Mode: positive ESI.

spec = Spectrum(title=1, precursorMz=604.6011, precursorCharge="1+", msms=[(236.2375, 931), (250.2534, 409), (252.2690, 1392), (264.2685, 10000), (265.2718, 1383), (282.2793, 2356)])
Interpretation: Head-group and chain ions give ceramide: Cer 18:1;O2/22:0, C40H79NO3, [M+H-H2O]+. Observed at 24.3 min.
Annotated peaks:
  282.2793: C18H36NO+
  264.2685: C18H34N+
  252.2690: C17H34N+
  250.2534: C17H32N+
  236.2375: C16H30N+

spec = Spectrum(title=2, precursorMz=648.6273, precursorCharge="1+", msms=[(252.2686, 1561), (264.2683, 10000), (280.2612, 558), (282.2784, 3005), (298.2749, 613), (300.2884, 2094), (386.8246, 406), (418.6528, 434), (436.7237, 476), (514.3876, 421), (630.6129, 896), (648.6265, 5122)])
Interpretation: Fragments are those of a ceramide. Mass fits Cer 18:1;O2/24:1, C42H81NO3, as [M+H]+. Observed at 24.3 min.
Annotated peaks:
  648.6265: C42H82NO3+ (precursor)
  300.2884: C18H38NO2+
  298.2749: C18H36NO2+
  282.2784: C18H36NO+
  264.2683: C18H34N+
  252.2686: C17H34N+

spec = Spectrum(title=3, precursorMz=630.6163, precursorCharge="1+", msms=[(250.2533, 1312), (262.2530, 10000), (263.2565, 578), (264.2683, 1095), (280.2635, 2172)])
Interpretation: The ion is C42H80NO2+. Likely class: Fatty Acyls. Observed at 24.4 min.
Annotated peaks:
  280.2635: C18H34NO+
  264.2683: C18H34N+
  262.2530: C18H32N+
  250.2533: C17H32N+

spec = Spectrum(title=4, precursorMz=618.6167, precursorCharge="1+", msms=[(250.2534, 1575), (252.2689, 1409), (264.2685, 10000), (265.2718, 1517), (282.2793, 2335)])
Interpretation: Lipid: Cer 18:1;O2/23:0 (C41H81NO3, [M+H-H2O]+). Observed at 24.7 min.
Annotated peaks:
  282.2793: C18H36NO+
  264.2685: C18H34N+
  252.2689: C17H34N+
  250.2534: C17H32N+

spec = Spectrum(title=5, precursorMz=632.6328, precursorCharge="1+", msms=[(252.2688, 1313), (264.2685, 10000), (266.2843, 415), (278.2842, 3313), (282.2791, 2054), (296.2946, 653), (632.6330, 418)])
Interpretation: Fragments are those of a ceramide. Mass fits Cer 42:1;O2, C42H83NO3, as [M+H-H2O]+. Only the total of carbons and double bonds is known. Observed at 25.0 min.
Annotated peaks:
  632.6330: C42H82NO2+ (precursor)
  296.2946: C19H38NO+
  282.2791: C18H36NO+
  278.2842: C19H36N+
  266.2843: C18H36N+
  264.2685: C18H34N+
  252.2688: C17H34N+

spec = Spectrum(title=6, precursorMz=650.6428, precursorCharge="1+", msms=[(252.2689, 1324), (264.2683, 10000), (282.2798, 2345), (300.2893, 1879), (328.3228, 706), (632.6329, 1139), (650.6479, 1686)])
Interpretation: [M+H]+ of Cer 18:1;O2/24:0, C42H83NO3 (rule-based lipid annotation). Observed at 25.1 min.
Annotated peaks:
  650.6479: C42H84NO3+ (precursor)
  632.6329: C42H82NO2+ (loss of H2O)
  300.2893: C18H38NO2+
  282.2798: C18H36NO+
  264.2683: C18H34N+
  252.2689: C17H34N+

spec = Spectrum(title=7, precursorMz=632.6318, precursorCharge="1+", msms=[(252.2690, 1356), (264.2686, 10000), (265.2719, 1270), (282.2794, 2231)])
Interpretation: Fragments are those of a ceramide. Mass fits Cer 18:1;O2/24:0, C42H83NO3, as [M+H-H2O]+. Observed at 25.1 min.
Annotated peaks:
  282.2794: C18H36NO+
  264.2686: C18H34N+
  252.2690: C17H34N+

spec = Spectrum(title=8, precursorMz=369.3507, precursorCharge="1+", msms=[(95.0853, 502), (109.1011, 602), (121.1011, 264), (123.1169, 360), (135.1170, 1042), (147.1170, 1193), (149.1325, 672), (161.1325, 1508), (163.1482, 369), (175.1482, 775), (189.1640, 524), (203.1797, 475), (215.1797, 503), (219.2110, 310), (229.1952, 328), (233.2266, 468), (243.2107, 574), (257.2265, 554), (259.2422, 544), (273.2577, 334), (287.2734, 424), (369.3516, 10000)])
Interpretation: The ion is C27H45+. Likely class: Steroids and steroid derivatives. Observed at 25.3 min.
Annotated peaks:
  369.3516: C27H45+ (precursor)
  287.2734: C21H35+ (loss of C6H10)
  273.2577: C20H33+ (loss of C7H12)
  259.2422: C19H31+
  257.2265: C19H29+
  243.2107: C18H27+
  233.2266: C17H29+
  229.1952: C17H25+
  219.2110: C16H27+
  215.1797: C16H23+
  203.1797: C15H23+
  189.1640: C14H21+
  175.1482: C13H19+
  163.1482: C12H19+
  161.1325: C12H17+
  149.1325: C11H17+
  147.1170: C11H15+
  135.1170: C10H15+
  123.1169: C9H15+
  121.1011: C9H13+
  109.1011: C8H13+
  95.0853: C7H11+

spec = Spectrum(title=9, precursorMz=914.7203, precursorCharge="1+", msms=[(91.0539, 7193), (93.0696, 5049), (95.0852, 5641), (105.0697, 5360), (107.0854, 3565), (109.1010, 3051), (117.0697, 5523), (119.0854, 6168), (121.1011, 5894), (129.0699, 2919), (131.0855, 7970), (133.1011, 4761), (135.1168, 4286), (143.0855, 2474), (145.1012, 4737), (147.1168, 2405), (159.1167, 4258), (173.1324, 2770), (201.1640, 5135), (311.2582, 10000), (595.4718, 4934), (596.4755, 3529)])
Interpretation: Ion C59H96NO6+, likely [M+NH4]+ of C59H92O6; structure open. Observed at 25.4 min.
Annotated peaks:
  595.4718: C39H63O4+
  311.2582: C19H35O3+
  201.1640: C15H21+
  173.1324: C13H17+
  159.1167: C12H15+
  147.1168: C11H15+
  145.1012: C11H13+
  143.0855: C11H11+
  135.1168: C10H15+
  133.1011: C10H13+
  131.0855: C10H11+
  129.0699: C10H9+
  121.1011: C9H13+
  119.0854: C9H11+
  117.0697: C9H9+
  109.1010: C8H13+
  107.0854: C8H11+
  105.0697: C8H9+
  95.0852: C7H11+
  93.0696: C7H9+
  91.0539: C7H7+

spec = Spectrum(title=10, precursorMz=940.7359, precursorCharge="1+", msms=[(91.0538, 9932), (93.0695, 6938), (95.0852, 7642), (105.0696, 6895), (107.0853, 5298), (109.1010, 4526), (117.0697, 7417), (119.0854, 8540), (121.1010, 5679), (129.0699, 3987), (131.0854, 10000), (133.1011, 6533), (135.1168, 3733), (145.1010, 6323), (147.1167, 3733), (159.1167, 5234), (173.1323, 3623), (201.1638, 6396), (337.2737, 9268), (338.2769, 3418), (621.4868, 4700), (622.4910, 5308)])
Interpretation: Ion C61H98NO6+, likely [M+NH4]+ of C61H94O6; structure open. Likely class: Glycerolipids. Observed at 25.5 min.
Annotated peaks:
  621.4868: C41H65O4+
  337.2737: C21H37O3+
  201.1638: C15H21+
  173.1323: C13H17+
  159.1167: C12H15+
  147.1167: C11H15+
  145.1010: C11H13+
  135.1168: C10H15+
  133.1011: C10H13+
  131.0854: C10H11+
  129.0699: C10H9+
  121.1010: C9H13+
  119.0854: C9H11+
  117.0697: C9H9+
  109.1010: C8H13+
  107.0853: C8H11+
  105.0696: C8H9+
  95.0852: C7H11+
  93.0695: C7H9+
  91.0538: C7H7+

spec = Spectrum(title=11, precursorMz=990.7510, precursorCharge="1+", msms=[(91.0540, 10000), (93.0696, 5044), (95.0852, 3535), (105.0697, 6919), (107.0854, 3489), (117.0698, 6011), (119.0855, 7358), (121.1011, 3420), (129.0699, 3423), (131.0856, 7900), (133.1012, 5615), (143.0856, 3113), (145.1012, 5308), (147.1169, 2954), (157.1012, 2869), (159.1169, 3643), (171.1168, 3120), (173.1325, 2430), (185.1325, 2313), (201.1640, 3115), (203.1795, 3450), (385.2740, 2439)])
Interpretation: Ion C65H100NO6+, likely [M+NH4]+ of C65H96O6; structure open. Likely class: Glycerolipids. Observed at 25.6 min.
Annotated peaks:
  385.2740: C25H37O3+
  203.1795: C15H23+
  201.1640: C15H21+
  185.1325: C14H17+
  173.1325: C13H17+
  171.1168: C13H15+
  159.1169: C12H15+
  157.1012: C12H13+
  147.1169: C11H15+
  145.1012: C11H13+
  143.0856: C11H11+
  133.1012: C10H13+
  131.0856: C10H11+
  129.0699: C10H9+
  121.1011: C9H13+
  119.0855: C9H11+
  117.0698: C9H9+
  107.0854: C8H11+
  105.0697: C8H9+
  95.0852: C7H11+
  93.0696: C7H9+
  91.0540: C7H7+

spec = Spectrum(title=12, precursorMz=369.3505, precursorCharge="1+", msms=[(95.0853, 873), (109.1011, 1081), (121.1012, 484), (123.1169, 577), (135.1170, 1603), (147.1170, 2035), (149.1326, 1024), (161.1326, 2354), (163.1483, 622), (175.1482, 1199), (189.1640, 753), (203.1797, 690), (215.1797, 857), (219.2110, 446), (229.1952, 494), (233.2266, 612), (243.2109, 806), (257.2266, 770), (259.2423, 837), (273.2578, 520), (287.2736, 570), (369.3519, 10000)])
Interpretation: The ion is C27H45+. Observed at 25.6 min.
Annotated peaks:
  369.3519: C27H45+ (precursor)
  287.2736: C21H35+ (loss of C6H10)
  273.2578: C20H33+ (loss of C7H12)
  259.2423: C19H31+
  257.2266: C19H29+
  243.2109: C18H27+
  233.2266: C17H29+
  229.1952: C17H25+
  219.2110: C16H27+
  215.1797: C16H23+
  203.1797: C15H23+
  189.1640: C14H21+
  175.1482: C13H19+
  163.1483: C12H19+
  161.1326: C12H17+
  149.1326: C11H17+
  147.1170: C11H15+
  135.1170: C10H15+
  123.1169: C9H15+
  121.1012: C9H13+
  109.1011: C8H13+
  95.0853: C7H11+

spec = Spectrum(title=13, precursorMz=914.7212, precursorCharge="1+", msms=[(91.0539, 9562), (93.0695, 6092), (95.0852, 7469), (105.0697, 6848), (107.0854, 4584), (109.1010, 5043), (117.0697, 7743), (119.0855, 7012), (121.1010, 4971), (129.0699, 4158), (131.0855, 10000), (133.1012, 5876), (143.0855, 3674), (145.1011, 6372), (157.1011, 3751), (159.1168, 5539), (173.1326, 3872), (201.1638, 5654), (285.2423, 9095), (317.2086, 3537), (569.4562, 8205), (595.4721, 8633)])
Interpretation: Ion C59H96NO6+, likely [M+NH4]+ of C59H92O6; structure open. Likely class: Glycerolipids. Observed at 25.7 min.
Annotated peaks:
  595.4721: C39H63O4+
  569.4562: C37H61O4+
  285.2423: C17H33O3+
  201.1638: C15H21+
  173.1326: C13H17+
  159.1168: C12H15+
  157.1011: C12H13+
  145.1011: C11H13+
  143.0855: C11H11+
  133.1012: C10H13+
  131.0855: C10H11+
  129.0699: C10H9+
  121.1010: C9H13+
  119.0855: C9H11+
  117.0697: C9H9+
  109.1010: C8H13+
  107.0854: C8H11+
  105.0697: C8H9+
  95.0852: C7H11+
  93.0695: C7H9+
  91.0539: C7H7+

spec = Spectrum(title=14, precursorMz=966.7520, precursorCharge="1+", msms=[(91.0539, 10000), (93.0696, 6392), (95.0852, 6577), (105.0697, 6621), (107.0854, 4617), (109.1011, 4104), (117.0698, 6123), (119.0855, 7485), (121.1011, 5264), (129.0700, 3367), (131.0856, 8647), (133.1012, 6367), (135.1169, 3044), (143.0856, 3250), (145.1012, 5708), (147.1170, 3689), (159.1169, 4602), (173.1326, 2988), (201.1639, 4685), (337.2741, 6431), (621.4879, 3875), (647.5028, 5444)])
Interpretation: Ion C63H100NO6+, likely [M+NH4]+ of C63H96O6; structure open. Likely class: Glycerolipids. Observed at 25.8 min.
Annotated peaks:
  647.5028: C43H67O4+
  621.4879: C41H65O4+
  337.2741: C21H37O3+
  201.1639: C15H21+
  173.1326: C13H17+
  159.1169: C12H15+
  147.1170: C11H15+
  145.1012: C11H13+
  143.0856: C11H11+
  135.1169: C10H15+
  133.1012: C10H13+
  131.0856: C10H11+
  129.0700: C10H9+
  121.1011: C9H13+
  119.0855: C9H11+
  117.0698: C9H9+
  109.1011: C8H13+
  107.0854: C8H11+
  105.0697: C8H9+
  95.0852: C7H11+
  93.0696: C7H9+
  91.0539: C7H7+

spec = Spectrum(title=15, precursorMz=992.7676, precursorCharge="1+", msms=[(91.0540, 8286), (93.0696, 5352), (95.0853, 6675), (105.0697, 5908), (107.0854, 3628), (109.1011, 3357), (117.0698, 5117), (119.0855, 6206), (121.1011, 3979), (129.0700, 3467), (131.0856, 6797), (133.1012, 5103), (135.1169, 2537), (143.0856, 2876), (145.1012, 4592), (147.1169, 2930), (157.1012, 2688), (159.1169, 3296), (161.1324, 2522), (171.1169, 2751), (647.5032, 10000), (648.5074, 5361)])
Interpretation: Level 3: TG 62:14 | C65H98O6 | [M+NH4]+. Observed at 25.9 min.
Annotated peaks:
  648.5074: C43H68O4+•
  647.5032: C43H67O4+
  171.1169: C13H15+
  161.1324: C12H17+
  159.1169: C12H15+
  157.1012: C12H13+
  147.1169: C11H15+
  145.1012: C11H13+
  143.0856: C11H11+
  135.1169: C10H15+
  133.1012: C10H13+
  131.0856: C10H11+
  129.0700: C10H9+
  121.1011: C9H13+
  119.0855: C9H11+
  117.0698: C9H9+
  109.1011: C8H13+
  107.0854: C8H11+
  105.0697: C8H9+
  95.0853: C7H11+
  93.0696: C7H9+
  91.0540: C7H7+

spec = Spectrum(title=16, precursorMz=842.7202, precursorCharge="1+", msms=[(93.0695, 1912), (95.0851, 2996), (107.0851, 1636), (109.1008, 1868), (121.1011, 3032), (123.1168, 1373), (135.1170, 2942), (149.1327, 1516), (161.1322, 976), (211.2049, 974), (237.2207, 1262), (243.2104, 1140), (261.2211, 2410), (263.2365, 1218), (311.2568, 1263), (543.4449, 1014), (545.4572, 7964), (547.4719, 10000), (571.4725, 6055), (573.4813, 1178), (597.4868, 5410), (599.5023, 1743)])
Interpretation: [M+NH4]+ of TG 50:5, C53H92O6 (rule-based lipid annotation). Sum composition; the individual chains are not resolved. Observed at 26.1 min.
Annotated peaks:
  599.5023: C39H67O4+
  597.4868: C39H65O4+
  571.4725: C37H63O4+
  547.4719: C35H63O4+
  545.4572: C35H61O4+
  311.2568: C19H35O3+
  263.2365: C18H31O+
  261.2211: C18H29O+
  243.2104: C18H27+
  237.2207: C16H29O+
  211.2049: C14H27O+
  161.1322: C12H17+
  149.1327: C11H17+
  135.1170: C10H15+
  123.1168: C9H15+
  121.1011: C9H13+
  109.1008: C8H13+
  107.0851: C8H11+
  95.0851: C7H11+
  93.0695: C7H9+

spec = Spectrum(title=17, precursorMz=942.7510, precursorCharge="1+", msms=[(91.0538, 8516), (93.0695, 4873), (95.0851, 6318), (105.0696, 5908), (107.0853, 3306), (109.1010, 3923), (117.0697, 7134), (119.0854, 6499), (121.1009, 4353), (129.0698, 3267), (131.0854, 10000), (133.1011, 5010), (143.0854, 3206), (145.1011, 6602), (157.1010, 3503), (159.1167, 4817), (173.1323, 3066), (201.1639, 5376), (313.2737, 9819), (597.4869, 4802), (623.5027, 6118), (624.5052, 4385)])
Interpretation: Ion C61H100NO6+, likely [M+NH4]+ of C61H96O6; structure open. Likely class: Glycerolipids. Observed at 26.2 min.
Annotated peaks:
  623.5027: C41H67O4+
  597.4869: C39H65O4+
  313.2737: C19H37O3+
  201.1639: C15H21+
  173.1323: C13H17+
  159.1167: C12H15+
  157.1010: C12H13+
  145.1011: C11H13+
  143.0854: C11H11+
  133.1011: C10H13+
  131.0854: C10H11+
  129.0698: C10H9+
  121.1009: C9H13+
  119.0854: C9H11+
  117.0697: C9H9+
  109.1010: C8H13+
  107.0853: C8H11+
  105.0696: C8H9+
  95.0851: C7H11+
  93.0695: C7H9+
  91.0538: C7H7+

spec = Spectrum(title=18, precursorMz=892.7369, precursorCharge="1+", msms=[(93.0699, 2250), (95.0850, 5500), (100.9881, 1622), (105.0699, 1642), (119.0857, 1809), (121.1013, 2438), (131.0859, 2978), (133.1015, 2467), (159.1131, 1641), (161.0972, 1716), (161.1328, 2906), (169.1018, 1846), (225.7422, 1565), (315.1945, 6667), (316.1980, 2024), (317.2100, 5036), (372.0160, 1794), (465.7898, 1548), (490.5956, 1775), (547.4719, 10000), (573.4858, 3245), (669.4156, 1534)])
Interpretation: Ion C57H98NO6+, likely [M+NH4]+ of C57H94O6; structure open. Likely class: Glycerolipids. Observed at 26.2 min.
Annotated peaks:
  573.4858: C37H65O4+
  547.4719: C35H63O4+
  317.2100: C20H29O3+
  315.1945: C20H27O3+
  169.1018: C13H13+
  161.1328: C12H17+
  133.1015: C10H13+
  131.0859: C10H11+
  121.1013: C9H13+
  119.0857: C9H11+
  105.0699: C8H9+
  95.0850: C7H11+
  93.0699: C7H9+

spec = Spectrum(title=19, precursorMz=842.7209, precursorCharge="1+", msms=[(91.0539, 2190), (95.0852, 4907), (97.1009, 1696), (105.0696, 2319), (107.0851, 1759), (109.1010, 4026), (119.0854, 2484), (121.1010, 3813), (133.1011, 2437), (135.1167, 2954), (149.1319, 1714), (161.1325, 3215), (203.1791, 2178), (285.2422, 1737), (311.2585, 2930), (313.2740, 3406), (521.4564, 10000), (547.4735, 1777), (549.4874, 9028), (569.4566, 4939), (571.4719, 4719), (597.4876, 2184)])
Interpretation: Level 3: TG 50:5 | C53H92O6 | [M+NH4]+. Observed at 26.4 min.
Annotated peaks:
  597.4876: C39H65O4+
  571.4719: C37H63O4+
  569.4566: C37H61O4+
  549.4874: C35H65O4+
  547.4735: C35H63O4+
  521.4564: C33H61O4+
  313.2740: C19H37O3+
  311.2585: C19H35O3+
  285.2422: C17H33O3+
  203.1791: C15H23+
  161.1325: C12H17+
  149.1319: C11H17+
  135.1167: C10H15+
  133.1011: C10H13+
  121.1010: C9H13+
  119.0854: C9H11+
  109.1010: C8H13+
  107.0851: C8H11+
  105.0696: C8H9+
  97.1009: C7H13+
  95.0852: C7H11+
  91.0539: C7H7+

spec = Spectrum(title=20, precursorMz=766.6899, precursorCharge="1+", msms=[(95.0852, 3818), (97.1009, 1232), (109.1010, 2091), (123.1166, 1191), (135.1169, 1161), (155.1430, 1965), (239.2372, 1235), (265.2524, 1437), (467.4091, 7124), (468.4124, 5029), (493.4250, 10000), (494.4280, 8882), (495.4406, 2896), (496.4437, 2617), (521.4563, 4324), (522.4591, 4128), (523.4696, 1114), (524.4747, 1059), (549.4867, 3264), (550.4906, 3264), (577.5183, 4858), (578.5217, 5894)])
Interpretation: [M+NH4]+ of TG 44:1, C47H88O6 (rule-based lipid annotation). Observed at 26.4 min.
Annotated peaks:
  577.5183: C37H69O4+
  549.4867: C35H65O4+
  523.4696: C33H63O4+
  521.4563: C33H61O4+
  495.4406: C31H59O4+
  493.4250: C31H57O4+
  467.4091: C29H55O4+
  265.2524: C18H33O+
  239.2372: C16H31O+
  155.1430: C10H19O+
  135.1169: C10H15+
  123.1166: C9H15+
  109.1010: C8H13+
  97.1009: C7H13+
  95.0852: C7H11+

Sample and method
Source: Homo sapiens
Sample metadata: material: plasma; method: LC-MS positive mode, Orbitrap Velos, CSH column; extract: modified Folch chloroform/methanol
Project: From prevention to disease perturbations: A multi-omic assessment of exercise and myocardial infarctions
